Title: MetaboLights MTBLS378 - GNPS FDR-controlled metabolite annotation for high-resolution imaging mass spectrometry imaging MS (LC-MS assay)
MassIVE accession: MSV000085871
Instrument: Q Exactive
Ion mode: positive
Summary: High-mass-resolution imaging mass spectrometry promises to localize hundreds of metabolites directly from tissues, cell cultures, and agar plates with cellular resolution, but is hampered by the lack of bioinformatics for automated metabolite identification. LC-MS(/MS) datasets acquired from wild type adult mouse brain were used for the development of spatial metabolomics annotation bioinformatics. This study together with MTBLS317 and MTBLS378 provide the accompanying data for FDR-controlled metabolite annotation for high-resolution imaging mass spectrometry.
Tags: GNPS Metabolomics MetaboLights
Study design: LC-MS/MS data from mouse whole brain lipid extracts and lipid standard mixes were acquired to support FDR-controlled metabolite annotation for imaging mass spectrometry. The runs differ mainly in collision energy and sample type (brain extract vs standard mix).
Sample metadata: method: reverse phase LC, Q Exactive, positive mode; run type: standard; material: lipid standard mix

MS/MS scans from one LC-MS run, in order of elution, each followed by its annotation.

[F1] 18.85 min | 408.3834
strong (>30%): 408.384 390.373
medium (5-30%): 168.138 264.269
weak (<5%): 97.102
Ion formula C26H50NO2+; adduct and structure open.
Fragment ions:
- 408.384: precursor
- 390.373: C26H48NO+ loss of H2O
- 264.269: C18H34N+
- 168.138: C10H18NO+
- 97.102: C7H13+

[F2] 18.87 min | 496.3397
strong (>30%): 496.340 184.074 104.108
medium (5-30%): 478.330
Lipid: LPC 16:0 (C24H50NO7P, [M+H]+).
Fragment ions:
- 496.340: precursor
- 478.330: C24H49NO6P+ loss of H2O
- 104.108: C5H14NO+

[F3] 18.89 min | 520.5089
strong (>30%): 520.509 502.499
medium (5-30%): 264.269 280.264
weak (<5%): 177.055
Ion formula C34H66NO2+; adduct and structure open.
Fragment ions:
- 520.509: precursor
- 502.499: C34H64NO+ loss of H2O
- 280.264: C18H34NO+
- 264.269: C18H34N+

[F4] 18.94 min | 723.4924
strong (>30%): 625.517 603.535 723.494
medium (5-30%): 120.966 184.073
C39H73NaO8P+; most likely C39H73O8P as [M+Na]+. No structure assigned. Likely class: Glycerophospholipids.
Fragment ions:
- 723.494: precursor
- 625.517: C39H70NaO4+ loss of H3PO4
- 603.535: C37H72NaO4+

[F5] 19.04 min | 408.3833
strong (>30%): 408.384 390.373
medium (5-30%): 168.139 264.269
Ion formula C26H50NO2+; adduct and structure open.
Fragment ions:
- 408.384: precursor
- 390.373: C26H48NO+ loss of H2O
- 264.269: C18H34N+
- 168.139: C10H18NO+

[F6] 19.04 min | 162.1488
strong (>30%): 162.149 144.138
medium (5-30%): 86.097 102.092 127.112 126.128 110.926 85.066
Ion formula C8H20NO2+; adduct and structure open.
Fragment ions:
- 162.149: precursor
- 144.138: C8H18NO+ loss of H2O
- 127.112: C8H15O+ loss of H2O + NH3
- 126.128: C8H16N+ loss of 2 H2O
- 102.092: C5H12NO+ loss of C3H8O
- 86.097: C5H12N+ loss of C3H8O2

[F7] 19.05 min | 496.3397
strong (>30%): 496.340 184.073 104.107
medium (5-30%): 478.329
Fragments are those of a lysophosphatidylcholine. Mass fits LPC 16:0, C24H50NO7P, as [M+H]+.
Fragment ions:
- 496.340: precursor
- 478.329: C24H49NO6P+ loss of H2O
- 104.107: C5H14NO+

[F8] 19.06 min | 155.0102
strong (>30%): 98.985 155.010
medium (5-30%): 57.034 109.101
Ion formula C3H8O5P+; adduct and structure open. May be an in-source fragment.
Fragment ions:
- 155.010: precursor
- 98.985: H4O4P+ loss of C3H4O
- 57.034: C3H5O+ loss of H3PO4

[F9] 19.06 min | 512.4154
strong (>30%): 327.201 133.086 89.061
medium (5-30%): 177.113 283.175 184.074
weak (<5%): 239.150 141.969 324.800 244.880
C26H58NO8+; most likely C26H54O8 as [M+NH4]+. No structure assigned. Likely class: Organooxygen compounds.
Candidates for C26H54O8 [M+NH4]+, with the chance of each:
- 0.14 Dodecylheptaglycol, CCCCCCCCCCCCOCCOCCOCCOCCOCCOCCOCCO
- 0.07 CCCCCCCCCCC(C)OCCOCCOCCOCCOCCOCCOCCO (in silico)
- 0.06 CCCCCCCC(CCCC)OCCOCCOCCOCCOCCOCCOCCO
- 0.73 not listed
Fragment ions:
- 327.201: C14H31O8+
- 283.175: C12H27O7+
- 239.150: C10H23O6+
- 177.113: C8H17O4+
- 133.086: C6H13O3+
- 89.061: C4H9O2+

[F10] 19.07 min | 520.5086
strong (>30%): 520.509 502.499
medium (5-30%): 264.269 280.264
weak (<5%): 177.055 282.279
Ion formula C34H66NO2+; adduct and structure open.
Fragment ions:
- 520.509: precursor
- 502.499: C34H64NO+ loss of H2O
- 282.279: C18H36NO+
- 280.264: C18H34NO+
- 264.269: C18H34N+

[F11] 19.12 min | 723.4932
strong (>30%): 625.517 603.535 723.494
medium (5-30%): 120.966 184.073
C39H73NaO8P+; most likely C39H73O8P as [M+Na]+. No structure assigned. Likely class: Glycerophospholipids.
Fragment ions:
- 723.494: precursor
- 625.517: C39H70NaO4+ loss of H3PO4
- 603.535: C37H72NaO4+

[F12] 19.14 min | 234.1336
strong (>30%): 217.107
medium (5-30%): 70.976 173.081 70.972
[M+NH4]+ of C10H16O5: Lactone G (AA-DEG), O=C1CCCCC(=O)OCCOCCO1, or an isomer much like it.
Candidates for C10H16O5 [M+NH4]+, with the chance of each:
- 0.44 Lactone G (AA-DEG), O=C1CCCCC(=O)OCCOCCO1
- 0.56 not listed
Fragment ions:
- 217.107: C10H17O5+ loss of NH3
- 173.081: C8H13O4+ loss of C2H7NO

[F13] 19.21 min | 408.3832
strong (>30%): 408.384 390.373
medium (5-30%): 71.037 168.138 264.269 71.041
Ion formula C26H50NO2+; adduct and structure open.
Fragment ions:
- 408.384: precursor
- 390.373: C26H48NO+ loss of H2O
- 264.269: C18H34N+
- 168.138: C10H18NO+

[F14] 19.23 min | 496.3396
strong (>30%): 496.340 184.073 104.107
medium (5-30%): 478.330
LPC 16:0, C24H50NO7P, [M+H]+; lysophosphatidylcholine by its class-specific fragments.
Fragment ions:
- 496.340: precursor
- 478.330: C24H49NO6P+ loss of H2O
- 104.107: C5H14NO+

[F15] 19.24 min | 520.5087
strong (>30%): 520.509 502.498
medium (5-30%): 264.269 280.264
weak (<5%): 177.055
Ion formula C34H66NO2+; adduct and structure open.
Fragment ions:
- 520.509: precursor
- 502.498: C34H64NO+ loss of H2O
- 280.264: C18H34NO+
- 264.269: C18H34N+

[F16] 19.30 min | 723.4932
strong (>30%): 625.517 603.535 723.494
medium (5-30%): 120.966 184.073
C39H73NaO8P+; most likely C39H73O8P as [M+Na]+. No structure assigned. Likely class: Glycerophospholipids.
Fragment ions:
- 723.494: precursor
- 625.517: C39H70NaO4+ loss of H3PO4
- 603.535: C37H72NaO4+

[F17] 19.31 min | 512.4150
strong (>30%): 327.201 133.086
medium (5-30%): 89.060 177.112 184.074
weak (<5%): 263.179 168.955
C26H58NO8+; most likely C26H54O8 as [M+NH4]+. No structure assigned. Likely class: Organooxygen compounds.
Candidates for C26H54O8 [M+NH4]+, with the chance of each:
- 0.13 Dodecylheptaglycol, CCCCCCCCCCCCOCCOCCOCCOCCOCCOCCOCCO
- 0.07 CCCCCCCCCCC(C)OCCOCCOCCOCCOCCOCCOCCO (in silico)
- 0.06 CCCCCCCC(CCCC)OCCOCCOCCOCCOCCOCCOCCO
- 0.74 not listed
Fragment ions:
- 327.201: C14H31O8+
- 177.112: C8H17O4+
- 133.086: C6H13O3+
- 89.060: C4H9O2+

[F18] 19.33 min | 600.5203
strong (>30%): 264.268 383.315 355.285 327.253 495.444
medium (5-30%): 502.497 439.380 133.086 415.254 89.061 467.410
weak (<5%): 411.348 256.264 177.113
Ion formula C35H70NO6+; adduct and structure open. Likely class: Glycerolipids.
Fragment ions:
- 495.444: C31H59O4+
- 467.410: C29H55O4+
- 439.380: C27H51O4+
- 411.348: C25H47O4+
- 355.285: C21H39O4+
- 327.253: C19H35O4+
- 264.268: C18H34N+
- 256.264: C16H34NO+

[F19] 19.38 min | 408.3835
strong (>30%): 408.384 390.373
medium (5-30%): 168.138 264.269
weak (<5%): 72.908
Ion formula C26H50NO2+; adduct and structure open.
Fragment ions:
- 408.384: precursor
- 390.373: C26H48NO+ loss of H2O
- 264.269: C18H34N+
- 168.138: C10H18NO+

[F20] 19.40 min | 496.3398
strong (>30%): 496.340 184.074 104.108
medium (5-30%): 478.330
Fragments are those of a lysophosphatidylcholine. Mass fits LPC 16:0, C24H50NO7P, as [M+H]+.
Fragment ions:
- 496.340: precursor
- 478.330: C24H49NO6P+ loss of H2O
- 104.108: C5H14NO+

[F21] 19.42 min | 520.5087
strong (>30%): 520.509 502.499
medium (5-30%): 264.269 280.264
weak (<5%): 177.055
Ion formula C34H66NO2+; adduct and structure open.
Fragment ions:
- 520.509: precursor
- 502.499: C34H64NO+ loss of H2O
- 280.264: C18H34NO+
- 264.269: C18H34N+

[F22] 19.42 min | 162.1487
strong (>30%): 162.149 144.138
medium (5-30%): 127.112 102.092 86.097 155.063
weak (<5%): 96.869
Ion formula C8H20NO2+; adduct and structure open.
Fragment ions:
- 162.149: precursor
- 144.138: C8H18NO+ loss of H2O
- 127.112: C8H15O+ loss of H2O + NH3
- 102.092: C5H12NO+ loss of C3H8O
- 86.097: C5H12N+ loss of C3H8O2

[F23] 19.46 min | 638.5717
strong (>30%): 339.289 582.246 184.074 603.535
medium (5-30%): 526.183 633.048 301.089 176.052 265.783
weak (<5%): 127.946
diacylglycerol; DG 18:1_18:1; C39H72O5; [M+NH4]+.
Fragment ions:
- 603.535: C39H71O4+ loss of H2O + NH3

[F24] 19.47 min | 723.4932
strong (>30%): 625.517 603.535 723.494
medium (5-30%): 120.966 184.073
C39H73NaO8P+; most likely C39H73O8P as [M+Na]+. No structure assigned. Likely class: Glycerophospholipids.
Fragment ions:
- 723.494: precursor
- 625.517: C39H70NaO4+ loss of H3PO4
- 603.535: C37H72NaO4+

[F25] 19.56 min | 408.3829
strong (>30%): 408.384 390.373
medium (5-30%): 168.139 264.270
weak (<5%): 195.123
Ion formula C26H50NO2+; adduct and structure open.
Fragment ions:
- 408.384: precursor
- 390.373: C26H48NO+ loss of H2O
- 264.270: C18H34N+
- 168.139: C10H18NO+

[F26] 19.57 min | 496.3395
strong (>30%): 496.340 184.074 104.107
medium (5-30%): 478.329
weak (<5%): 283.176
[M+H]+ of LPC 16:0, C24H50NO7P (rule-based lipid annotation).
Fragment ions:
- 496.340: precursor
- 478.329: C24H49NO6P+ loss of H2O
- 104.107: C5H14NO+

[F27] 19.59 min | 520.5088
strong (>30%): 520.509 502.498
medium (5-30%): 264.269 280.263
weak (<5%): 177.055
Ion formula C34H66NO2+; adduct and structure open.
Fragment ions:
- 520.509: precursor
- 502.498: C34H64NO+ loss of H2O
- 280.263: C18H34NO+
- 264.269: C18H34N+

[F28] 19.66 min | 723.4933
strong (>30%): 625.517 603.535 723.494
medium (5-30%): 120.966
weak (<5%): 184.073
C39H73NaO8P+; most likely C39H73O8P as [M+Na]+. No structure assigned. Likely class: Glycerophospholipids.
Fragment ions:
- 723.494: precursor
- 625.517: C39H70NaO4+ loss of H3PO4
- 603.535: C37H72NaO4+

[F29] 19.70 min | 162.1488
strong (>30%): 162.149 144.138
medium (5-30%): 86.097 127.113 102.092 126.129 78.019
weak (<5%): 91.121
Ion formula C8H20NO2+; adduct and structure open.
Fragment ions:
- 162.149: precursor
- 144.138: C8H18NO+ loss of H2O
- 127.113: C8H15O+ loss of H2O + NH3
- 126.129: C8H16N+ loss of 2 H2O
- 102.092: C5H12NO+ loss of C3H8O
- 86.097: C5H12N+ loss of C3H8O2

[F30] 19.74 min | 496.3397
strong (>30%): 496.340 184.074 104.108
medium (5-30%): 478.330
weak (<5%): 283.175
Lipid: LPC 16:0 (C24H50NO7P, [M+H]+).
Fragment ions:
- 496.340: precursor
- 478.330: C24H49NO6P+ loss of H2O
- 104.108: C5H14NO+
